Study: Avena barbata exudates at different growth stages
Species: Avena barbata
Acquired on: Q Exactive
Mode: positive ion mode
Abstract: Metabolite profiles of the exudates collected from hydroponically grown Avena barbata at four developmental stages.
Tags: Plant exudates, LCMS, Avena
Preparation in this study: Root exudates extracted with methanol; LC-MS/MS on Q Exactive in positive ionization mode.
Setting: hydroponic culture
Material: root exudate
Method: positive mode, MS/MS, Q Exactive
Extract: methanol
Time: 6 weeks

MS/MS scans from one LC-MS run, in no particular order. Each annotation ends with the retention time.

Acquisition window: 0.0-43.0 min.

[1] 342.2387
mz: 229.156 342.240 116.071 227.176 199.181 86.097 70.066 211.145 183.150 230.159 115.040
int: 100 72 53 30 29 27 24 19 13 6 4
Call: C17H31N3O4, [M+H]+: diprotin A or an isomer (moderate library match). CC(CC)C(N)C(=O)N1CCCC1C(=O)NC(C(=O)O)C(C)CC. Belongs to Carboxylic acids and derivatives. RT 4.1 min.
Peaks:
- 70.066 C4H8N+
- 86.097 C5H12N+
- 116.071 C5H10NO2+
- 183.150 C10H19N2O+
- 211.145 C11H19N2O2+
- 229.156 C11H21N2O3+
- 342.240 precursor

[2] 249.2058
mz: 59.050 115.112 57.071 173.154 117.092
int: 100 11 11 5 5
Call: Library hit: Tripropylene glycol butyl ether; C13H28O4; [M+H]+; C(O)(CC)OCC(C)OC(CC)OCCCC. The spectrum does not separate it from CCCCOCCCOCCCOCCCO. RT 1.3 min.
Peaks:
- 57.071 C4H9+
- 59.050 C3H7O+
- 115.112 C7H15O+
- 117.092 C6H13O2+
- 173.154 C10H21O2+ loss of C3H8O2

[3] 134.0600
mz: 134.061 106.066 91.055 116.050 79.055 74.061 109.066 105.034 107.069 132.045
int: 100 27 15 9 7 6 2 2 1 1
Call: Putatively N-Methylanthranilic Acid (C8H9NO2, [M+H-H2O]+): c1(NC)ccccc1C(=O)O. Class: Benzene and substituted derivatives. RT 2.1 min.
Peaks:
- 79.055 C6H7+ loss of C2HNO
- 91.055 C7H7+ loss of HNCO
- 105.034 C7H5O+ benzoyl
- 106.066 C7H8N+ loss of CO
- 116.050 C8H6N+ loss of H2O
- 134.061 precursor

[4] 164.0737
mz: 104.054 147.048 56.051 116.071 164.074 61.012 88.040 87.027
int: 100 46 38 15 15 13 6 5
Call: Level 2: Methionine methyl ester | C6H13NO2S | [M+H]+ | COC(=O)C(N)CCSC. Class: Organic acids and derivatives / Carboxylic acids and derivatives. RT 2.0 min.
Peaks:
- 56.051 C3H6N+
- 61.012 C2H5S+
- 87.027 C4H7S+ loss of C2H7NO2
- 88.040 C3H6NO2+ loss of C3H8S
- 104.054 C4H10NS+ loss of C2H4O2
- 116.071 C5H10NO2+ loss of CH4S
- 147.048 C6H11O2S+ loss of NH3
- 164.074 precursor

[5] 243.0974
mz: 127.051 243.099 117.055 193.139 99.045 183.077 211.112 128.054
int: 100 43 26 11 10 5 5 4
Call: Putatively Thymidine (C10H14N2O5, [M+H]+): Cc1cn(C2CC(O)C(CO)O2)c(=O)nc1O No standard was run, so an isomer is possible. (Pyrimidine nucleosides). RT 2.5 min.
Peaks:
- 99.045 C5H7O2+
- 117.055 C5H9O3+ from *C1CC(O)C(CO)O1
- 127.051 C5H7N2O2+ from *n1cc(C)c(O)nc1=O
- 243.099 precursor

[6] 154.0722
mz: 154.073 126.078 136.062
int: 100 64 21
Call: Level 2: C5H7N5O | [M+H]+ | Nc1ncnc(N)c1NC=O. Class: Organoheterocyclic compounds > Diazines. RT 5.7 min.
Peaks:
- 136.062 C5H6N5+ loss of H2O
- 154.073 precursor

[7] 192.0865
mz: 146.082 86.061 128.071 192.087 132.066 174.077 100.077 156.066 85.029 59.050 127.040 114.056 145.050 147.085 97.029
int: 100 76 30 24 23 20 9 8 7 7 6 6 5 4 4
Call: C7H13NO5, [M+H]+: CC(O)CNC(CC(=O)O)C(=O)O or an isomer (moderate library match). The isomer CC(CO)NC(CC(=O)O)C(=O)O fits about as well. RT 5.6 min.
Peaks:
- 59.050 C3H7O+
- 86.061 C4H8NO+
- 114.056 C5H8NO2+ loss of C2H6O3
- 128.071 C6H10NO2+ loss of CH2O2 + H2O
- 132.066 C5H10NO3+ loss of C2H4O2
- 146.082 C6H12NO3+ loss of CH2O2
- 156.066 C7H10NO3+ loss of 2 H2O
- 174.077 C7H12NO4+ loss of H2O
- 192.087 precursor
